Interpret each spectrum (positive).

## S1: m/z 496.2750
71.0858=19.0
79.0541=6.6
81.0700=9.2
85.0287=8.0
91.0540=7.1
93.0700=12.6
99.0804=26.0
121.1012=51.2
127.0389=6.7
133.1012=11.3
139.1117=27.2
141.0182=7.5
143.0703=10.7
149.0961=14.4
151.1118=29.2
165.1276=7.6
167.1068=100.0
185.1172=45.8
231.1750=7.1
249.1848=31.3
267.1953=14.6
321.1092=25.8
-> C22H42NO11+; most likely C22H38O11 as [M+NH4]+. No structure assigned. Estimated probability 0.97. Retention 3.5 min.
Annotated peaks: 267.1953 C16H27O3+; 249.1848 C16H25O2+; 231.1750 C16H23O+; 185.1172 C10H17O3+; 167.1068 C10H15O2+; 165.1276 C11H17O+; 151.1118 C10H15O+; 149.0961 C10H13O+; 143.0703 C7H11O3+; 141.0182 C6H5O4+; 139.1117 C9H15O+; 133.1012 C10H13+; 127.0389 C6H7O3+; 121.1012 C9H13+; 99.0804 C6H11O+; 93.0700 C7H9+; 91.0540 C7H7+; 85.0287 C4H5O2+; 81.0700 C6H9+; 79.0541 C6H7+; 71.0858 C5H11+

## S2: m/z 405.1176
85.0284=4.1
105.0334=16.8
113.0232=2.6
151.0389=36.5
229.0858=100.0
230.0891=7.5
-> C20H21O9+; most likely C20H20O9 as [M+H]+. No structure assigned. Estimated probability 0.99. Retention 3.7 min.
Annotated peaks: 229.0858 C14H13O3+; 151.0389 C8H7O3+; 105.0334 C7H5O+; 85.0284 C4H5O2+
Possible structures for C20H20O9 [M+H]+ (probability): COc1ccc(C(=O)c2ccccc2)c(OC2OC(C(=O)O)C(O)C(O)C2O)c1 (in silico): 20%; other: 80%

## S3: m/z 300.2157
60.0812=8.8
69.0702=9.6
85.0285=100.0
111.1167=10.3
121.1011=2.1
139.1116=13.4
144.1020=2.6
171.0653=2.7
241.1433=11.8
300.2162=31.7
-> CAR 9:1, C16H29NO4, [M+H]+; acylcarnitine by its class-specific fragments. Retention 3.7 min.
Annotated peaks: 300.2162 C16H30NO4+ (precursor); 241.1433 C13H21O4+ loss of C3H9N; 139.1116 C9H15O+; 111.1167 C8H15+; 85.0285 C4H5O2+; 69.0702 C5H9+; 60.0812 C3H10N+

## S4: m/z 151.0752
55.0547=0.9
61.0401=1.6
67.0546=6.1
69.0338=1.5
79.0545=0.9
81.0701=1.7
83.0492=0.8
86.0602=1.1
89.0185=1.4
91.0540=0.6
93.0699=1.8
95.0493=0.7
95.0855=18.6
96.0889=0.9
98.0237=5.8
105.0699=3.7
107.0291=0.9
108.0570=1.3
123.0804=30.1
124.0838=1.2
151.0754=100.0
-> Ion formula C9H11O2+; adduct and structure open. Estimated probability 0.99. Retention 3.5 min.
Annotated peaks: 151.0754 C9H11O2+ (precursor); 123.0804 C8H11O+ loss of CO; 105.0699 C8H9+ loss of CH2O2; 95.0855 C7H11+ loss of C2O2; 93.0699 C7H9+ loss of C2H2O2; 81.0701 C6H9+ loss of C3H2O2; 69.0338 C4H5O+ loss of C5H6O; 67.0546 C5H7+ loss of C4H4O2

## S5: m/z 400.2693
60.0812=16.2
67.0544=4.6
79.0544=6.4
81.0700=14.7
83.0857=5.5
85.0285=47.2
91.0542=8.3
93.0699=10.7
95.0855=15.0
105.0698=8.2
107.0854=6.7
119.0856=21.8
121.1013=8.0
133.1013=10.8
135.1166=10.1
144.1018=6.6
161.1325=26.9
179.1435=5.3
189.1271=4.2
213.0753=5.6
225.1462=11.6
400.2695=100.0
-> Lipid: CAR 14:2;O2 (C21H37NO6, [M+H]+). The places of the oxygens and of any double bond are not determined. Retention 3.5 min.
Annotated peaks: 400.2695 C21H38NO6+ (precursor); 213.0753 C10H13O5+; 189.1271 C13H17O+; 179.1435 C12H19O+; 161.1325 C12H17+; 144.1018 C7H14NO2+; 135.1166 C10H15+; 133.1013 C10H13+; 121.1013 C9H13+; 119.0856 C9H11+; 107.0854 C8H11+; 105.0698 C8H9+; 95.0855 C7H11+; 93.0699 C7H9+; 91.0542 C7H7+; 85.0285 C4H5O2+; 83.0857 C6H11+; 81.0700 C6H9+; 79.0544 C6H7+; 67.0544 C5H7+; 60.0812 C3H10N+

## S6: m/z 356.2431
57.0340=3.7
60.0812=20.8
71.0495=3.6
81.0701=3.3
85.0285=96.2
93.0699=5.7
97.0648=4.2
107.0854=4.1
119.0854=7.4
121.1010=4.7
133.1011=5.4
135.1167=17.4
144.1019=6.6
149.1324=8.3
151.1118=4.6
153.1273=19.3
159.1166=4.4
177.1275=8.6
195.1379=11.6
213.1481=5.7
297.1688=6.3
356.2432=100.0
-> CAR 12:2;O, C19H33NO5, [M+H]+; acylcarnitine by its class-specific fragments. Retention 3.6 min.
Annotated peaks: 356.2432 C19H34NO5+ (precursor); 297.1688 C16H25O5+ loss of C3H9N; 213.1481 C12H21O3+; 195.1379 C12H19O2+; 177.1275 C12H17O+; 159.1166 C12H15+; 153.1273 C10H17O+; 151.1118 C10H15O+; 149.1324 C11H17+; 144.1019 C7H14NO2+; 135.1167 C10H15+; 133.1011 C10H13+; 121.1010 C9H13+; 119.0854 C9H11+; 107.0854 C8H11+; 97.0648 C6H9O+; 93.0699 C7H9+; 85.0285 C4H5O2+; 60.0812 C3H10N+

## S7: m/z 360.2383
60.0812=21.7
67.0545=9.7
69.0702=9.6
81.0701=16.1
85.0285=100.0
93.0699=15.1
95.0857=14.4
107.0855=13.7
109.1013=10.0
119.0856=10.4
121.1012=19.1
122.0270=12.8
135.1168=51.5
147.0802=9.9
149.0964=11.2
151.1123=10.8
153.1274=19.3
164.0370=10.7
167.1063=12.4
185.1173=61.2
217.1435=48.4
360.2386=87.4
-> CAR 11:1;O2, C18H33NO6, [M+H]+; acylcarnitine by its class-specific fragments. The places of the oxygens and of any double bond are not determined. Retention 3.5 min.
Annotated peaks: 360.2386 C18H34NO6+ (precursor); 217.1435 C11H21O4+; 185.1173 C10H17O3+; 167.1063 C10H15O2+; 153.1274 C10H17O+; 151.1123 C10H15O+; 149.0964 C10H13O+; 147.0802 C10H11O+; 135.1168 C10H15+; 121.1012 C9H13+; 119.0856 C9H11+; 109.1013 C8H13+; 107.0855 C8H11+; 95.0857 C7H11+; 93.0699 C7H9+; 85.0285 C4H5O2+; 81.0701 C6H9+; 69.0702 C5H9+; 67.0545 C5H7+; 60.0812 C3H10N+

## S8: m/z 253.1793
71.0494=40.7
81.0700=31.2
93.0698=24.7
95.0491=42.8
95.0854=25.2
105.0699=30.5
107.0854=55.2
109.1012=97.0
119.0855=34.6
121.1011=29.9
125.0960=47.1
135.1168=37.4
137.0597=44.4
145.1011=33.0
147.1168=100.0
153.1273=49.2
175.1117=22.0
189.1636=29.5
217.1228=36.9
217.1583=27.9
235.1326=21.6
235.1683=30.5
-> Level 3: related to the [M+H-H2O]+ ion of 5-hydroxyculmorin, CC1(C)C(O)CCC2(C)C3C(O)CC2(C)C(O)C31, with +O (+15.9949 Da). Ion formula C15H25O3+. Treat the relationship as a lead only. Retention 3.6 min.
Annotated peaks: 235.1683 C15H23O2+ loss of H2O; 217.1583 C15H21O+ loss of 2 H2O; 175.1117 C12H15O+ loss of C3H10O2; 153.1273 C10H17O+; 147.1168 C11H15+; 135.1168 C10H15+; 125.0960 C8H13O+; 121.1011 C9H13+; 119.0855 C9H11+; 109.1012 C8H13+; 107.0854 C8H11+; 105.0699 C8H9+; 95.0854 C7H11+; 95.0491 C6H7O+; 93.0698 C7H9+; 81.0700 C6H9+

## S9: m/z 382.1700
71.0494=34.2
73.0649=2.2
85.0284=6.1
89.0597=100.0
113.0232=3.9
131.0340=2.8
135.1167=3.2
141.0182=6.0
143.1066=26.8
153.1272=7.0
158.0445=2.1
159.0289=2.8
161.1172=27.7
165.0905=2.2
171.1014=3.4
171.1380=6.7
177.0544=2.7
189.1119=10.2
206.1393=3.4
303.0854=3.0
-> Ion C15H28NO10+; neutral C15H24O10, RDBE 4; structure open. Retention 3.6 min.
Annotated peaks: 189.1119 C9H17O4+; 171.1380 C10H19O2+; 161.1172 C8H17O3+; 153.1272 C10H17O+; 143.1066 C8H15O2+; 141.0182 C6H5O4+; 89.0597 C4H9O2+; 85.0284 C4H5O2+; 71.0494 C4H7O+

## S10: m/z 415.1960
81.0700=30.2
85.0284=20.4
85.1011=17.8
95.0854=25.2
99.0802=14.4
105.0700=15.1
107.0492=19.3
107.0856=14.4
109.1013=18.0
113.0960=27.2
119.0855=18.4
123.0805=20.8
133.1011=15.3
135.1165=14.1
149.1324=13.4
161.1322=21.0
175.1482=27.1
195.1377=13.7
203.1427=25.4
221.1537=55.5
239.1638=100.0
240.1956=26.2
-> Ion formula C20H31O9+; adduct and structure open. Estimated probability 1.00. Retention 3.7 min.
Annotated peaks: 239.1638 C14H23O3+; 221.1537 C14H21O2+; 203.1427 C14H19O+; 195.1377 C12H19O2+; 175.1482 C13H19+; 161.1322 C12H17+; 149.1324 C11H17+; 135.1165 C10H15+; 133.1011 C10H13+; 123.0805 C8H11O+; 119.0855 C9H11+; 113.0960 C7H13O+; 109.1013 C8H13+; 107.0856 C8H11+; 107.0492 C7H7O+; 105.0700 C8H9+; 99.0802 C6H11O+; 95.0854 C7H11+; 85.1011 C6H13+; 85.0284 C4H5O2+; 81.0700 C6H9+

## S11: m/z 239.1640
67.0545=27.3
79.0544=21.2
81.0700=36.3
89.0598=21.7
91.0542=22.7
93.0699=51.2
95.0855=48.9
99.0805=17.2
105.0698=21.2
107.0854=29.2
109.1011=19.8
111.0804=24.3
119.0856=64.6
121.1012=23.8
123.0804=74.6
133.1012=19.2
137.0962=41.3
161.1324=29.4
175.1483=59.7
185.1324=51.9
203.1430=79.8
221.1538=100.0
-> Ion formula C14H23O3+; adduct and structure open. Estimated probability 1.00. Retention 3.5 min.
Annotated peaks: 221.1538 C14H21O2+ loss of H2O; 203.1430 C14H19O+ loss of 2 H2O; 185.1324 C14H17+ loss of 3 H2O; 175.1483 C13H19+ loss of CH2O2 + H2O; 161.1324 C12H17+ loss of C2H6O3; 137.0962 C9H13O+; 133.1012 C10H13+; 123.0804 C8H11O+; 121.1012 C9H13+; 119.0856 C9H11+; 111.0804 C7H11O+; 109.1011 C8H13+; 107.0854 C8H11+; 105.0698 C8H9+; 99.0805 C6H11O+; 95.0855 C7H11+; 93.0699 C7H9+; 91.0542 C7H7+; 81.0700 C6H9+; 79.0544 C6H7+; 67.0545 C5H7+

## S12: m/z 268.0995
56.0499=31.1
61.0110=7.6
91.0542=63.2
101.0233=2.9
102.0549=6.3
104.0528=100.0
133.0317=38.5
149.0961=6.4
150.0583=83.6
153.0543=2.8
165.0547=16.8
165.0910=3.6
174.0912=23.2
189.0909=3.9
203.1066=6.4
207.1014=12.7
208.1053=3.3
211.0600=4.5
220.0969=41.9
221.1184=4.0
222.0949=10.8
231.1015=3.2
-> Level 2: C13H17NO3S | [M+H]+ | CSCCC(NC(=O)Cc1ccccc1)C(=O)O. Retention 3.6 min.
Annotated peaks: 222.0949 C12H16NOS+ loss of CH2O2; 220.0969 C12H14NO3+ loss of CH4S; 174.0912 C11H12NO+ loss of C2H6O2S; 150.0583 C5H12NO2S+ (piece *NC(CCSC)C(=O)O); 133.0317 C5H9O2S+ (piece *C(CCSC)C(=O)O); 104.0528 C4H10NS+; 102.0549 C4H8NO2+; 91.0542 C7H7+ benzyl/tropylium; 61.0110 C2H5S+; 56.0499 C3H6N+

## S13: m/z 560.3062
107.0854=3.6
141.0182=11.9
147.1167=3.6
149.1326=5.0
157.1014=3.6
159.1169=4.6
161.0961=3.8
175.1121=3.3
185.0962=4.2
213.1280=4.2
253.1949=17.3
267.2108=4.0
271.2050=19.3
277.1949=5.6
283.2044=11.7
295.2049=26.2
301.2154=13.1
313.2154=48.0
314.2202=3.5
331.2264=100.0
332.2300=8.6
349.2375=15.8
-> C27H46NO11+; most likely C27H42O11 as [M+NH4]+. No structure assigned. Class: Steroids and steroid derivatives. Estimated probability 0.92. Retention 3.6 min.
Annotated peaks: 349.2375 C21H33O4+; 331.2264 C21H31O3+; 301.2154 C20H29O2+; 295.2049 C21H27O+; 283.2044 C20H27O+; 277.1949 C21H25+; 271.2050 C19H27O+; 253.1949 C19H25+; 213.1280 C15H17O+; 185.0962 C13H13O+; 159.1169 C12H15+; 149.1326 C11H17+; 141.0182 C6H5O4+
Possible structures for C27H42O11 [M+NH4]+ (probability): CC12CCC(OC3OC(C(=O)O)C(O)C(O)C3O)CC1CCC1C2C(O)CC2(C)C1CCC2(O)C(=O)CO: 12%; Cortolone-3-glucuronide, CC12CC(OC3OC(C(=O)O)C(O)C(O)C3O)CCC1CCC1C2C(=O)CC2(C)C1CCC2(O)C(O)CO: 9%; other: 79%

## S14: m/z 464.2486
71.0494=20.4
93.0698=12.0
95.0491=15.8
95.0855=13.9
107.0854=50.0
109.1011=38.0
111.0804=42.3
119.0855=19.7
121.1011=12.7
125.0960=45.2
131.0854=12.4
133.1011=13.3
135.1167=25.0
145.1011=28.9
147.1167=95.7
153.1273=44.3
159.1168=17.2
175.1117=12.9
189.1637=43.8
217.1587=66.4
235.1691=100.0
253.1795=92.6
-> C21H38NO10+; most likely C21H34O10 as [M+NH4]+. No structure assigned. Estimated probability 0.97. Retention 3.6 min.
Annotated peaks: 253.1795 C15H25O3+; 235.1691 C15H23O2+; 217.1587 C15H21O+; 189.1637 C14H21+; 175.1117 C12H15O+; 159.1168 C12H15+; 153.1273 C10H17O+; 147.1167 C11H15+; 145.1011 C11H13+; 135.1167 C10H15+; 133.1011 C10H13+; 131.0854 C10H11+; 125.0960 C8H13O+; 121.1011 C9H13+; 119.0855 C9H11+; 111.0804 C7H11O+; 109.1011 C8H13+; 107.0854 C8H11+; 95.0855 C7H11+; 95.0491 C6H7O+; 93.0698 C7H9+; 71.0494 C4H7O+

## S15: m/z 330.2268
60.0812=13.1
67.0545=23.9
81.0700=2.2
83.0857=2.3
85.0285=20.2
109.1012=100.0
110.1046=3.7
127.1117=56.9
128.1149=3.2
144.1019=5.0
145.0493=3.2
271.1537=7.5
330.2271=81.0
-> C17H32NO5+; most likely C17H31NO5 as [M+H]+. No structure assigned. Estimated probability 0.90. Retention 3.6 min.
Annotated peaks: 330.2271 C17H32NO5+ (precursor); 271.1537 C14H23O5+ loss of C3H9N; 144.1019 C7H14NO2+; 127.1117 C8H15O+; 109.1012 C8H13+; 85.0285 C4H5O2+; 67.0545 C5H7+; 60.0812 C3H10N+

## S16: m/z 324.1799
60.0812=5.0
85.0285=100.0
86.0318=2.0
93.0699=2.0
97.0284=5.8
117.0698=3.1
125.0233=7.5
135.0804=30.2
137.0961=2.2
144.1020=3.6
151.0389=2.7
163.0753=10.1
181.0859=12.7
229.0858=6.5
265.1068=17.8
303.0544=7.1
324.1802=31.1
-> Ion formula C17H26NO5+; adduct and structure open. Estimated probability 0.94. Retention 3.6 min.
Annotated peaks: 324.1802 C17H26NO5+ (precursor); 265.1068 C14H17O5+ loss of C3H9N; 229.0858 C14H13O3+ loss of C3H13NO2; 181.0859 C10H13O3+; 163.0753 C10H11O2+; 135.0804 C9H11O+; 125.0233 C6H5O3+; 97.0284 C5H5O2+; 85.0285 C4H5O2+; 60.0812 C3H10N+

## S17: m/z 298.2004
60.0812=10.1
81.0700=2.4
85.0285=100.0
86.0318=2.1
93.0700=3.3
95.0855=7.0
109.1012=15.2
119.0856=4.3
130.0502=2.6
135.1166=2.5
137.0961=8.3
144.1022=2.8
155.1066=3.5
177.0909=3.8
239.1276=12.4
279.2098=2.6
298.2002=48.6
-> CAR 9:2, C16H27NO4, [M+H]+; acylcarnitine by its class-specific fragments. Retention 3.4 min.
Annotated peaks: 298.2002 C16H28NO4+ (precursor); 239.1276 C13H19O4+ loss of C3H9N; 137.0961 C9H13O+; 119.0856 C9H11+; 109.1012 C8H13+; 95.0855 C7H11+; 85.0285 C4H5O2+; 60.0812 C3H10N+

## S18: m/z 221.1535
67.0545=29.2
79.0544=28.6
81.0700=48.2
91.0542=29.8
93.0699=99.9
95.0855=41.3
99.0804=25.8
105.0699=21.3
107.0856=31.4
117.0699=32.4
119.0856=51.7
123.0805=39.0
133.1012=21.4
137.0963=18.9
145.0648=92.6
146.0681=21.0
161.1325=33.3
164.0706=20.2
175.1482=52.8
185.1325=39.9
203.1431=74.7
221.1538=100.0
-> Ion formula C14H21O2+; adduct and structure open. Estimated probability 1.00. Retention 3.5 min.
Annotated peaks: 221.1538 C14H21O2+ (precursor); 203.1431 C14H19O+ loss of H2O; 185.1325 C14H17+ loss of 2 H2O; 175.1482 C13H19+ loss of CH2O2; 161.1325 C12H17+ loss of C2H4O2; 137.0963 C9H13O+ loss of C5H8O; 133.1012 C10H13+ loss of C4H8O2; 123.0805 C8H11O+ loss of C6H10O; 119.0856 C9H11+; 117.0699 C9H9+; 107.0856 C8H11+; 105.0699 C8H9+; 99.0804 C6H11O+; 95.0855 C7H11+; 93.0699 C7H9+; 91.0542 C7H7+; 81.0700 C6H9+; 79.0544 C6H7+; 67.0545 C5H7+

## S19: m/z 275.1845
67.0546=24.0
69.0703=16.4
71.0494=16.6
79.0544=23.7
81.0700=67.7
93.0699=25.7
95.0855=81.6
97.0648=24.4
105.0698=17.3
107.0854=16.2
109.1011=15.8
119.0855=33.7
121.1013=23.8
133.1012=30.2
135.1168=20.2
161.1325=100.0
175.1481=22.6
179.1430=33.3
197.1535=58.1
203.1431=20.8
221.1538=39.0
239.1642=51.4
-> C14H27O5+; most likely C14H26O5 as [M+H]+. No structure assigned. Estimated probability 0.99. Retention 3.5 min.
Annotated peaks: 239.1642 C14H23O3+ loss of 2 H2O; 221.1538 C14H21O2+ loss of 3 H2O; 203.1431 C14H19O+ loss of H8O4; 197.1535 C12H21O2+ loss of C2H6O3; 179.1430 C12H19O+ loss of C2H8O4; 175.1481 C13H19+; 161.1325 C12H17+; 135.1168 C10H15+; 133.1012 C10H13+; 121.1013 C9H13+; 119.0855 C9H11+; 109.1011 C8H13+; 107.0854 C8H11+; 105.0698 C8H9+; 97.0648 C6H9O+; 95.0855 C7H11+; 93.0699 C7H9+; 81.0700 C6H9+; 79.0544 C6H7+; 71.0494 C4H7O+; 69.0703 C5H9+; 67.0546 C5H7+

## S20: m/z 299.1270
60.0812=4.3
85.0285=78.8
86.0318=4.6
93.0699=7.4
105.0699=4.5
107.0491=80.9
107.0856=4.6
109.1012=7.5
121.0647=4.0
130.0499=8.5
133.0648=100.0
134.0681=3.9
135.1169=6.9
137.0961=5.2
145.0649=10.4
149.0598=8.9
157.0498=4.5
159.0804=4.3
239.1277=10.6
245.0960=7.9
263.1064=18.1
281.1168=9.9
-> C18H18O4, [M+H]+: Enterolactone or an isomer (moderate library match). C1OC(=O)C(Cc2cccc(O)c2)C1Cc1cccc(O)c1. Retention 3.5 min.
Annotated peaks: 281.1168 C18H17O3+ loss of H2O; 263.1064 C18H15O2+ loss of 2 H2O; 245.0960 C18H13O+ loss of 3 H2O; 159.0804 C11H11O+; 149.0598 C9H9O2+; 145.0649 C10H9O+; 133.0648 C9H9O+; 121.0647 C8H9O+; 107.0491 C7H7O+; 105.0699 C8H9+

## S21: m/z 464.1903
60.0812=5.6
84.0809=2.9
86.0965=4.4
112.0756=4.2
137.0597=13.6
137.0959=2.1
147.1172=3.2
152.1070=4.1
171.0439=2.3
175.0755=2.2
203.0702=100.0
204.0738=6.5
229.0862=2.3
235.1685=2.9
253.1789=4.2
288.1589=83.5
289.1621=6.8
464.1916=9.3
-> C23H30NO9+; most likely C23H29NO9 as [M+H]+. No structure assigned. Class: Organooxygen compounds. Estimated probability 0.97. Retention 3.7 min.
Annotated peaks: 464.1916 C23H30NO9+ (precursor); 288.1589 C17H22NO3+; 253.1789 C15H25O3+; 203.0702 C12H11O3+; 152.1070 C9H14NO+; 137.0597 C8H9O2+; 112.0756 C6H10NO+; 86.0965 C5H12N+; 60.0812 C3H10N+
Possible structures for C23H29NO9 [M+H]+ (probability): COc1cc(C=CC=CC(=O)N2CCCCC2)ccc1OC1OC(C(=O)O)C(O)C(O)C1O (in silico): 21%; COc1ccc(C=CC=CC(=O)N2CCCCC2)cc1OC1OC(C(=O)O)C(O)C(O)C1O (in silico): 3%; other: 76%

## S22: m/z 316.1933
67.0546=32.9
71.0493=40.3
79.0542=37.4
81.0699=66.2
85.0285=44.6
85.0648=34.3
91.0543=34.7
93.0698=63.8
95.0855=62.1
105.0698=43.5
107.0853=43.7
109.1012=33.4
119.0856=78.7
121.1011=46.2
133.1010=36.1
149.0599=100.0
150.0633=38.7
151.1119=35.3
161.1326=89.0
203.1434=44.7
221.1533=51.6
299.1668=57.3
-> Tentative composition C16H30NO3S+. Estimated probability 0.78. Retention 3.7 min.
Annotated peaks: 299.1668 C16H27O3S+ loss of NH3; 221.1533 C14H21O2+ loss of C2H9NOS; 203.1434 C14H19O+; 161.1326 C12H17+; 151.1119 C10H15O+; 149.0599 C9H9O2+; 133.1010 C10H13+; 121.1011 C9H13+; 119.0856 C9H11+; 109.1012 C8H13+; 107.0853 C8H11+; 105.0698 C8H9+; 95.0855 C7H11+; 93.0698 C7H9+; 91.0543 C7H7+; 85.0648 C5H9O+; 85.0285 C4H5O2+; 81.0699 C6H9+; 79.0542 C6H7+; 71.0493 C4H7O+; 67.0546 C5H7+

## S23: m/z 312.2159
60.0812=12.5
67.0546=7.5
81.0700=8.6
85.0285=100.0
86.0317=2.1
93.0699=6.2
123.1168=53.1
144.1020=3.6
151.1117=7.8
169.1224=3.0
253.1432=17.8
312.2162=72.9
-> CAR 10:2, C17H29NO4, [M+H]+; acylcarnitine by its class-specific fragments. Retention 3.6 min.
Annotated peaks: 312.2162 C17H30NO4+ (precursor); 253.1432 C14H21O4+ loss of C3H9N; 151.1117 C10H15O+; 123.1168 C9H15+; 93.0699 C7H9+; 85.0285 C4H5O2+; 81.0700 C6H9+; 67.0546 C5H7+; 60.0812 C3H10N+

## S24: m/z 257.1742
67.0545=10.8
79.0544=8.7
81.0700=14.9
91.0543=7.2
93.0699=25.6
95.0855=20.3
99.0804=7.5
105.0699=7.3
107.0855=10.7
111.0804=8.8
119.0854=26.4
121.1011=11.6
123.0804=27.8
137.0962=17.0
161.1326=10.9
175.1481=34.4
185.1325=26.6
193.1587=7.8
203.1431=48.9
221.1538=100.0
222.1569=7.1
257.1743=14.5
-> Ion formula C14H25O4+; adduct and structure open. Estimated probability 1.00. Retention 3.5 min.
Annotated peaks: 257.1743 C14H25O4+ (precursor); 221.1538 C14H21O2+ loss of 2 H2O; 203.1431 C14H19O+ loss of 3 H2O; 193.1587 C13H21O+ loss of CH2O2 + H2O; 185.1325 C14H17+ loss of H8O4; 175.1481 C13H19+ loss of CH6O4; 161.1326 C12H17+ loss of C2H8O4; 137.0962 C9H13O+; 123.0804 C8H11O+; 121.1011 C9H13+; 119.0854 C9H11+; 111.0804 C7H11O+; 107.0855 C8H11+; 105.0699 C8H9+; 99.0804 C6H11O+; 95.0855 C7H11+; 93.0699 C7H9+; 91.0543 C7H7+; 81.0700 C6H9+; 79.0544 C6H7+; 67.0545 C5H7+

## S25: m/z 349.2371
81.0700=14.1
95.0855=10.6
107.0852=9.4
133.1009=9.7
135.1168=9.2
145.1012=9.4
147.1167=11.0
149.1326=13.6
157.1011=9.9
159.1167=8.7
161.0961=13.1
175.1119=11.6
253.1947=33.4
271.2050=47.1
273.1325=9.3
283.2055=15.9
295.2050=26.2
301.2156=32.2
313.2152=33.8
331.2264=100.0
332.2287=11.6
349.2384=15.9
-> Ion formula C21H33O4+; adduct and structure open. Class: Steroids and steroid derivatives. May be an in-source fragment. Estimated probability 1.00. Retention 3.6 min.
Annotated peaks: 349.2384 C21H33O4+ (precursor); 331.2264 C21H31O3+ loss of H2O; 313.2152 C21H29O2+ loss of 2 H2O; 301.2156 C20H29O2+ loss of CH4O2; 295.2050 C21H27O+ loss of 3 H2O; 283.2055 C20H27O+ loss of CH6O3; 271.2050 C19H27O+ loss of C2H6O3; 253.1947 C19H25+ loss of C2H8O4; 175.1119 C12H15O+; 161.0961 C11H13O+; 159.1167 C12H15+; 157.1011 C12H13+; 149.1326 C11H17+; 147.1167 C11H15+; 145.1012 C11H13+; 135.1168 C10H15+; 133.1009 C10H13+; 107.0852 C8H11+; 95.0855 C7H11+; 81.0700 C6H9+

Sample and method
Sample origin: Homo sapiens
Acquired on: Q Exactive
Study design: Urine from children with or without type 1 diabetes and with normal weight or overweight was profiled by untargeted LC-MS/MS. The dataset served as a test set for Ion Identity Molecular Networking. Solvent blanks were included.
Method: C18 RP-UHPLC, positive mode, Q Exactive
Material: urine
Dataset: IIN - Seed Urine Data
MassIVE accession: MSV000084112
